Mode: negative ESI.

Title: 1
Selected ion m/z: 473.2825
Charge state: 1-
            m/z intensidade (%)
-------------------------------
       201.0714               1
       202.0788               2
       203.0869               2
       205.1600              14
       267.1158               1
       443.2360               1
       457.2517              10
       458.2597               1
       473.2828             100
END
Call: Ion C28H42O4P-, likely [M-H]- of C28H43O4P; structure open. (p = 0.96). Observed at 20 s. Energy setting: 40.
Ranked candidates for C28H43O4P [M-H]-: bis(2,4-ditert-butylphenyl) hydrogen phosphate, CC(C)(C)c1ccc(OP(=O)(O)Oc2ccc(C(C)(C)C)cc2C(C)(C)C)c(C(C)(C)C)c1 0.24; bis(3,5-ditert-butyl-4-hydroxyphenyl)phosphinic acid, CC(C)(C)c1cc(P(=O)(O)c2cc(C(C)(C)C)c(O)c(C(C)(C)C)c2)cc(C(C)(C)C)c1O 0.22; bis(3,5-ditert-butylphenyl) hydrogen phosphate, CC(C)(C)c1cc(OP(=O)(O)Oc2cc(C(C)(C)C)cc(C(C)(C)C)c2)cc(C(C)(C)C)c1 0.09; CC(C)(C)CC(C)(C)c1ccc(OP(=O)(O)Oc2ccc(C(C)(C)CC(C)(C)C)cc2)cc1 0.06; something else 0.39
Peaks: m/z 205.1600 C14H21O-; m/z 267.1158 C14H20O3P-; m/z 443.2360 C26H36O4P-; m/z 457.2517 C27H38O4P-; m/z 473.2828 precursor

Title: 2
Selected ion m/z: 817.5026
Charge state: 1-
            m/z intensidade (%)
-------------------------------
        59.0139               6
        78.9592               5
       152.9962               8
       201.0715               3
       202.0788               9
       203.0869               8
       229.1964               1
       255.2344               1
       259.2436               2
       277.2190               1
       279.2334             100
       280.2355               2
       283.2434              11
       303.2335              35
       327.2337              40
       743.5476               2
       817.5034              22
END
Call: Level 3: PG 40:8 | C46H75O10P | [M-H]-. Sum composition; the individual chains are not resolved. Observed at 20 s. Energy setting: 40.
Peaks: m/z 59.0139 C2H3O2-; m/z 78.9592 O3P-; m/z 152.9962 C3H6O5P-; m/z 279.2334 C18H31O2-; m/z 283.2434 C21H31-; m/z 303.2335 C20H31O2-; m/z 327.2337 C22H31O2-; m/z 817.5034 precursor

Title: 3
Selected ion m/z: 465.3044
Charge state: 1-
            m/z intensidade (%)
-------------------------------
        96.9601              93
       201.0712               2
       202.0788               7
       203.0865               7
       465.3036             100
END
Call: [M-H]- of C27H46O4S: cholesterol sulfate, CC(C)CCCC(C)C1CCC2C3CC=C4CC(OS(=O)(=O)O)CCC4(C)C3CCC12C, or an isomer much like it. Class: Steroids and steroid derivatives. (p = 0.90). Observed at 21 s. Energy setting: 40.
Ranked candidates for C27H46O4S [M-H]-: cholesterol sulfate, CC(C)CCCC(C)C1CCC2C3CC=C4CC(OS(=O)(=O)O)CCC4(C)C3CCC12C 0.41; CC(CCC(C)(C)C)C1CCC2C3CC=C4CC(OS(=O)(=O)O)CCC4(C)C3CCC12C 0.04; something else 0.55
Peaks: m/z 96.9601 HO4S-; m/z 465.3036 precursor

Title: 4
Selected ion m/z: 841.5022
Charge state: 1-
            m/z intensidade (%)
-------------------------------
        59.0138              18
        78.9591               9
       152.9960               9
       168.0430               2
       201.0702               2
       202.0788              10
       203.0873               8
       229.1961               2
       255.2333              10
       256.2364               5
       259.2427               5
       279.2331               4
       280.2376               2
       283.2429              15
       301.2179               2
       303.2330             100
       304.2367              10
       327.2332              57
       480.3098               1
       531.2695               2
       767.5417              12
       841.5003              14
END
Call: PG 20:4_22:6, C48H75O10P, [M-H]-; phosphatidylglycerol (or its isomer BMP) by its class-specific fragments. Chain lengths come from the fragments; sn-positions and double-bond positions are open. Observed at 21 s. Energy setting: 40.
Peaks: m/z 59.0138 C2H3O2-; m/z 78.9591 O3P-; m/z 152.9960 C3H6O5P-; m/z 255.2333 C16H31O2-; m/z 259.2427 C19H31-; m/z 279.2331 C18H31O2-; m/z 283.2429 C21H31-; m/z 303.2330 C20H31O2-; m/z 327.2332 C22H31O2-; m/z 841.5003 precursor

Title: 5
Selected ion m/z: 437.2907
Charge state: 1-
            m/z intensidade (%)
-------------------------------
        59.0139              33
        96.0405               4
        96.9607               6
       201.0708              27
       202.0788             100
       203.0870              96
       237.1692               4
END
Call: The ion is best explained as C25H41O6-. Observed at 21 s. Energy setting: 40.
Peaks: m/z 59.0139 C2H3O2-

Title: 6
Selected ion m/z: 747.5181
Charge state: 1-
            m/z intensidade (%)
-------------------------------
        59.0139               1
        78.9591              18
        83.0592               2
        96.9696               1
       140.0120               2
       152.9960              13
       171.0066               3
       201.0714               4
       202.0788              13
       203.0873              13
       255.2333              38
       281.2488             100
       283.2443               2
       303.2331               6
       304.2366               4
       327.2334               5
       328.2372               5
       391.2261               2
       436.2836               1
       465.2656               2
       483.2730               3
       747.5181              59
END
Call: Level 3: PG 16:0_18:1 | C40H77O10P | [M-H]-. Double-bond positions are not determined. Observed at 22 s. Energy setting: 40.
Peaks: m/z 78.9591 O3P-; m/z 152.9960 C3H6O5P-; m/z 255.2333 C16H31O2-; m/z 281.2488 C18H33O2-; m/z 303.2331 C20H31O2-; m/z 327.2334 C22H31O2-; m/z 747.5181 precursor

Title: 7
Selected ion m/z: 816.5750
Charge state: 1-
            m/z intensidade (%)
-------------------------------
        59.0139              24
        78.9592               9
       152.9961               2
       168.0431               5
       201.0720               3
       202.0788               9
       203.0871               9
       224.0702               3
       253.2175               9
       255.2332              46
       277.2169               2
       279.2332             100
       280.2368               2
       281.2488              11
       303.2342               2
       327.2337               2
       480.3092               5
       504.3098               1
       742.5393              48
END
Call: PC 16:0_18:2, C42H80NO8P, [M+CH3COO]-; phosphatidylcholine by its class-specific fragments. Double-bond positions are not determined. Observed at 23 s. Energy setting: 40.
Peaks: m/z 59.0139 C2H3O2-; m/z 78.9592 O3P-; m/z 168.0431 C4H11NO4P-; m/z 253.2175 C16H29O2-; m/z 255.2332 C16H31O2-; m/z 279.2332 C18H31O2-; m/z 281.2488 C18H33O2-; m/z 480.3092 C23H47NO7P-; m/z 742.5393 C41H77NO8P-

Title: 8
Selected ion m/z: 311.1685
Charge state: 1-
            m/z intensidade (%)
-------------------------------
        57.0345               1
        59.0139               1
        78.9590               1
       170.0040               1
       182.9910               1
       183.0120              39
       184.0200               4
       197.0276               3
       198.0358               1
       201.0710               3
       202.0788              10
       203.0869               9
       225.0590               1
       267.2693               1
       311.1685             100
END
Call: Ion C17H27O3S-, likely [M-H]- of C17H28O3S; structure open. Class: Benzene and substituted derivatives. (p = 0.98). Observed at 24 s. Energy setting: 40.
Ranked candidates for C17H28O3S [M-H]-: 4-undecan-3-ylbenzenesulfonic acid, CCCCCCCCC(CC)c1ccc(S(=O)(=O)O)cc1 0.09; C11-LAS, CCCCCCC(CCCC)c1ccc(S(=O)(=O)O)cc1 0.06; 4-undecan-2-ylbenzenesulfonic acid, CCCCCCCCCC(C)c1ccc(S(=O)(=O)O)cc1 0.05; 4-undecan-6-ylbenzenesulfonic acid, CCCCCC(CCCCC)c1ccc(S(=O)(=O)O)cc1 0.04; 4-undecan-4-ylbenzenesulfonic acid, CCCCCCCC(CCC)c1ccc(S(=O)(=O)O)cc1 (in silico) 0.03; something else 0.73
Peaks: m/z 183.0120 C8H7O3S-; m/z 197.0276 C9H9O3S-; m/z 311.1685 precursor

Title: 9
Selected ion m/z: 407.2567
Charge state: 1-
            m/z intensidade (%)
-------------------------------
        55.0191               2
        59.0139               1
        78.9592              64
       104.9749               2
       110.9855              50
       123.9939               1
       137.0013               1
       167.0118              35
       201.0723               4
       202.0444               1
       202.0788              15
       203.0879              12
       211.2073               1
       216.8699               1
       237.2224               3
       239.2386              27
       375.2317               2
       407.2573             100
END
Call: Ion formula C20H40O6P-; adduct and structure open. (p = 0.95). Observed at 24 s. Energy setting: 40.
Peaks: m/z 78.9592 O3P-; m/z 110.9855 CH4O4P-; m/z 167.0118 C4H8O5P-; m/z 237.2224 C16H29O-; m/z 239.2386 C16H31O-; m/z 407.2573 precursor

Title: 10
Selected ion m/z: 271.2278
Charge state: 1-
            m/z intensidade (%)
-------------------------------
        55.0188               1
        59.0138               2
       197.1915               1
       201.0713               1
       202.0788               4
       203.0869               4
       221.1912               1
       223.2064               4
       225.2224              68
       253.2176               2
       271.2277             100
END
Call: Ion formula C16H31O3-; adduct and structure open. Class: Fatty Acyls. (p = 1.00). Observed at 24 s. Energy setting: 40.
Peaks: m/z 223.2064 C15H27O-; m/z 225.2224 C15H29O-; m/z 271.2277 precursor

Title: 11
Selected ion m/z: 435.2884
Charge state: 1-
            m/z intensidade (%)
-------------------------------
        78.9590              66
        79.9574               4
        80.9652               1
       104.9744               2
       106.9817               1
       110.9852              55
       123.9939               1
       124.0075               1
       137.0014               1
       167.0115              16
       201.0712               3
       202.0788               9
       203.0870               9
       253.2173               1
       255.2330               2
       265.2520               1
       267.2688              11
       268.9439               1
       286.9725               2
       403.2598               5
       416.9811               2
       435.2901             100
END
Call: Ion C22H44O6P-, likely [M-H]- of C22H45O6P; structure open. (p = 0.96). Observed at 24 s. Energy setting: 40.
Ranked candidates for C22H45O6P [M-H]-: CCCCCCCCCCCCCCCCC=COCC(O)COP(=O)(O)OC (in silico) 0.12; something else 0.88
Peaks: m/z 78.9590 O3P-; m/z 110.9852 CH4O4P-; m/z 167.0115 C4H8O5P-; m/z 267.2688 C18H35O-; m/z 435.2901 precursor

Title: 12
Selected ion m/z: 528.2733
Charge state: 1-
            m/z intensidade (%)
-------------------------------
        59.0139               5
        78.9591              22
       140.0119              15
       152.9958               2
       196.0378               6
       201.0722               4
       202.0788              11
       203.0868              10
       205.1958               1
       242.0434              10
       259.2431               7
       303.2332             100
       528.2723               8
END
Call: Ion C26H43NO8P-, likely [M-H]- of C26H44NO8P; structure open. Class: Glycerophospholipids. (p = 0.86). Observed at 26 s. Energy setting: 40.
Ranked candidates for C26H44NO8P [M-H]-: CCCCCC=CCC=CCC=CCC=CCCCC(=O)OC(COC=O)COP(=O)(O)OCCN (in silico) 0.12; CCCCCC=CCC=CCC=CCC=CCCCC(=O)OCC(COP(=O)(O)OCCN)OC=O (in silico) 0.06; something else 0.82
Peaks: m/z 59.0139 C2H3O2-; m/z 78.9591 O3P-; m/z 140.0119 C2H7NO4P-; m/z 196.0378 C5H11NO5P-; m/z 242.0434 C6H13NO7P-; m/z 259.2431 C19H31-; m/z 303.2332 C20H31O2-; m/z 528.2723 precursor

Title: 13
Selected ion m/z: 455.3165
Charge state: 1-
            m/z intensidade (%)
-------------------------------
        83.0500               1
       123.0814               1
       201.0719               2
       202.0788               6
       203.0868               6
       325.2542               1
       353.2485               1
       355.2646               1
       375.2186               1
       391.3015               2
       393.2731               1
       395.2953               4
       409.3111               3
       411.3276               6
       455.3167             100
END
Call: Ion formula C29H43O4-; adduct and structure open. (p = 0.98). Observed at 27 s. Energy setting: 40.
Peaks: m/z 83.0500 C5H7O-; m/z 123.0814 C8H11O-; m/z 325.2542 C23H33O-; m/z 353.2485 C24H33O2-; m/z 355.2646 C24H35O2-; m/z 391.3015 C28H39O-; m/z 395.2953 C27H39O2-; m/z 409.3111 C28H41O2-; m/z 411.3276 C28H43O2-; m/z 455.3167 precursor

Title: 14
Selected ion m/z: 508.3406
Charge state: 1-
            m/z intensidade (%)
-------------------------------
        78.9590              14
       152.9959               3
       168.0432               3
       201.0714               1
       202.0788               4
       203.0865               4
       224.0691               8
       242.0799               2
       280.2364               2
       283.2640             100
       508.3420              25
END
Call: Ion formula C25H51NO7P-; adduct and structure open. Class: Glycerophospholipids. (p = 1.00). Observed at 28 s. Energy setting: 40.
Peaks: m/z 78.9590 O3P-; m/z 224.0691 C7H15NO5P-; m/z 283.2640 C18H35O2-; m/z 508.3420 precursor

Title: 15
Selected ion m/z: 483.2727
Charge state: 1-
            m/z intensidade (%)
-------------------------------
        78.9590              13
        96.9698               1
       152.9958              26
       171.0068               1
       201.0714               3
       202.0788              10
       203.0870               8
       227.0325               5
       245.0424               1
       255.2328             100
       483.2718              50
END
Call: Level 3: LPG 16:0 | C22H45O9P | [M-H]-. The spectrum gives chain length, not branching or attachment site. Observed at 29 s. Energy setting: 40.
Peaks: m/z 78.9590 O3P-; m/z 152.9958 C3H6O5P-; m/z 227.0325 C6H12O7P-; m/z 255.2328 C16H31O2-; m/z 483.2718 precursor

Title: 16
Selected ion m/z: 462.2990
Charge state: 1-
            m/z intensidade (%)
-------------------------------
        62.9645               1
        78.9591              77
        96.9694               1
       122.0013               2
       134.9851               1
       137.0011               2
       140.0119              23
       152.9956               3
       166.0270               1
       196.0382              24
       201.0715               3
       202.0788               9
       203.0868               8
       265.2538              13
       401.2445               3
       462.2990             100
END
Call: Ion C23H45NO6P-, likely [M-H]- of C23H46NO6P; structure open. (p = 0.99). Observed at 30 s. Energy setting: 40.
Peaks: m/z 78.9591 O3P-; m/z 140.0119 C2H7NO4P-; m/z 196.0382 C5H11NO5P-; m/z 265.2538 C18H33O-; m/z 462.2990 precursor

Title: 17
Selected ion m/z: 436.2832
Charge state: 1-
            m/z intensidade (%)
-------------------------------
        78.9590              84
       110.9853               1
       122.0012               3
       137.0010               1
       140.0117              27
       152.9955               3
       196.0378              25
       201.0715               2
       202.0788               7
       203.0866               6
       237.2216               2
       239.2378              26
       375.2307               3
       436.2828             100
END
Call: Ion formula C21H43NO6P-; adduct and structure open. Class: Glycerophospholipids. (p = 1.00). Observed at 30 s. Energy setting: 40.
Peaks: m/z 78.9590 O3P-; m/z 140.0117 C2H7NO4P-; m/z 196.0378 C5H11NO5P-; m/z 239.2378 C16H31O-; m/z 436.2828 precursor

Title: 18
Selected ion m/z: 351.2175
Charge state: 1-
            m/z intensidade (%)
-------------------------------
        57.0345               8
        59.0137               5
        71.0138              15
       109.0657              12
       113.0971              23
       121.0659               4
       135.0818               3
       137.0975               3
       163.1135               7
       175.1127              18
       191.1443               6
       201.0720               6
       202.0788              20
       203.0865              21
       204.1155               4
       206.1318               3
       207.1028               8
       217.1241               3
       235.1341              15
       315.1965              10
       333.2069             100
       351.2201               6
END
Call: Ion C20H31O5-, likely [M-H]- of C20H32O5; structure open. Class: Fatty Acyls. (p = 0.96). Observed at 31 s. Energy setting: 40.
Ranked candidates for C20H32O5 [M-H]-: 13,14-dihydro-15-keto Prostaglandin E2, CCCCCC(=O)CCC1C(O)CC(=O)C1CC=CCCCC(=O)O 0.22; something else 0.78
Peaks: m/z 57.0345 C3H5O-; m/z 59.0137 C2H3O2-; m/z 71.0138 C3H3O2-; m/z 109.0657 C7H9O-; m/z 113.0971 C7H13O-; m/z 163.1135 C11H15O-; m/z 175.1127 C12H15O-; m/z 191.1443 C13H19O-; m/z 207.1028 C12H15O3-; m/z 235.1341 C14H19O3-; m/z 315.1965 C20H27O3-; m/z 333.2069 C20H29O4-; m/z 351.2201 precursor

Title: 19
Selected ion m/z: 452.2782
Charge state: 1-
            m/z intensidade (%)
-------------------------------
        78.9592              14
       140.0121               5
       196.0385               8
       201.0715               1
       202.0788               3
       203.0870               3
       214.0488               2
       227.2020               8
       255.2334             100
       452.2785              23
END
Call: Fragments are those of a lysophosphatidylethanolamine. Mass fits LPE 16:0, C21H44NO7P, as [M-H]-. Observed at 31 s. Energy setting: 40.
Peaks: m/z 78.9592 O3P-; m/z 140.0121 C2H7NO4P-; m/z 196.0385 C5H11NO5P-; m/z 227.2020 C14H27O2-; m/z 255.2334 C16H31O2-; m/z 452.2785 precursor

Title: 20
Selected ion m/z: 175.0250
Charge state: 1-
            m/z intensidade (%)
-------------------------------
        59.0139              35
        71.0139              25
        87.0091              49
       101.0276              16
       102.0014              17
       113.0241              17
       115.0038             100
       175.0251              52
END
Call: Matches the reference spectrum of Ascorbic acid. Formula C6H8O6, ion [M-H]-, structure O=C1OC(C(O)CO)C(O)=C1O. Could also be OCC(O)c1oc(O)c(O)c1O. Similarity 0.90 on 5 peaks. Observed at 32 s. Energy setting: 30.
Peaks: m/z 59.0139 C2H3O2-; m/z 71.0139 C3H3O2-; m/z 87.0091 C3H3O3-; m/z 113.0241 C5H5O3-; m/z 115.0038 C4H3O4-; m/z 175.0251 precursor

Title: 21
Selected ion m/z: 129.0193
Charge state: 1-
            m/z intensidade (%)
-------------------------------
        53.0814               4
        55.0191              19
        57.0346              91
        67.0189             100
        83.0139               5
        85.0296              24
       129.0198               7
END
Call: Ion formula C5H5O4-; adduct and structure open. (p = 1.00). Observed at 32 s. Energy setting: 50.
Peaks: m/z 55.0191 C3H3O-; m/z 57.0346 C3H5O-; m/z 67.0189 C4H3O-; m/z 83.0139 C4H3O2-; m/z 85.0296 C4H5O2-; m/z 129.0198 precursor

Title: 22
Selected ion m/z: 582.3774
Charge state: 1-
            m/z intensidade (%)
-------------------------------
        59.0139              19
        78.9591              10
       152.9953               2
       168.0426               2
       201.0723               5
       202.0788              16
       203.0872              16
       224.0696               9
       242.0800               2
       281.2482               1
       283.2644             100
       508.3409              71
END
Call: [M+CH3COO]- of C26H54NO7P. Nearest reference: LPC 18:0; the fit is partial. (lysophosphatidylcholine). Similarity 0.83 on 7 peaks. Observed at 32 s. Energy setting: 40.
Peaks: m/z 78.9591 O3P-; m/z 152.9953 C3H6O5P-; m/z 168.0426 C4H11NO4P-; m/z 224.0696 C7H15NO5P-; m/z 242.0800 C7H17NO6P-; m/z 283.2644 C18H35O2-; m/z 508.3409 C25H51NO7P-

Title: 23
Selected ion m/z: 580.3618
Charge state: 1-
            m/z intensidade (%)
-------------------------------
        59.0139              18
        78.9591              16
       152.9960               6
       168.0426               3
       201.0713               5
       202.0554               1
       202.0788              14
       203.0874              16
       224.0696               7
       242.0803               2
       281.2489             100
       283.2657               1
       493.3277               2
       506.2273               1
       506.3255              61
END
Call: Ion formula C28H55NO9P-; adduct and structure open. Class: Glycerophospholipids. (p = 0.99). Observed at 32 s. Energy setting: 40.
Peaks: m/z 59.0139 C2H3O2-; m/z 78.9591 O3P-; m/z 152.9960 C3H6O5P-; m/z 224.0696 C7H15NO5P-; m/z 281.2489 C18H33O2-; m/z 506.3255 C25H49NO7P-

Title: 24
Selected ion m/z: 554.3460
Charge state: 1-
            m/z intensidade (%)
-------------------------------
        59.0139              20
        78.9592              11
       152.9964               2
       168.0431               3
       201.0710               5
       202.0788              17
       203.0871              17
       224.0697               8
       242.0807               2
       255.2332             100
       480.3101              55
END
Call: Ion formula C26H53NO9P-; adduct and structure open. Class: Glycerophospholipids. (p = 1.00). Observed at 33 s. Energy setting: 40.
Peaks: m/z 59.0139 C2H3O2-; m/z 78.9592 O3P-; m/z 224.0697 C7H15NO5P-; m/z 255.2332 C16H31O2-; m/z 480.3101 C23H47NO7P-

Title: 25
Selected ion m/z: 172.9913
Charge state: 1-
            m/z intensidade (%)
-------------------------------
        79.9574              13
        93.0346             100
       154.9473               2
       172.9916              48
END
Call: Phenylsulfate, O=S(=O)(O)Oc1ccccc1; C6H6O4S, [M-H]-. No standard was run. (p = 0.91). Observed at 34 s. Energy setting: 40.
Ranked candidates for C6H6O4S [M-H]-: Phenylsulfate, O=S(=O)(O)Oc1ccccc1 0.91; something else 0.09
Peaks: m/z 93.0346 C6H5O- from *Oc1ccccc1; m/z 172.9916 precursor

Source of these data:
Acquired on: Thermo Orbitrap Exploris 120
Run type: pooled QC
This injection: material: Colon; chromatography: HILIC; Premier ZHILIC column (2.1 × 100 mm, 1.7 μm)
Study: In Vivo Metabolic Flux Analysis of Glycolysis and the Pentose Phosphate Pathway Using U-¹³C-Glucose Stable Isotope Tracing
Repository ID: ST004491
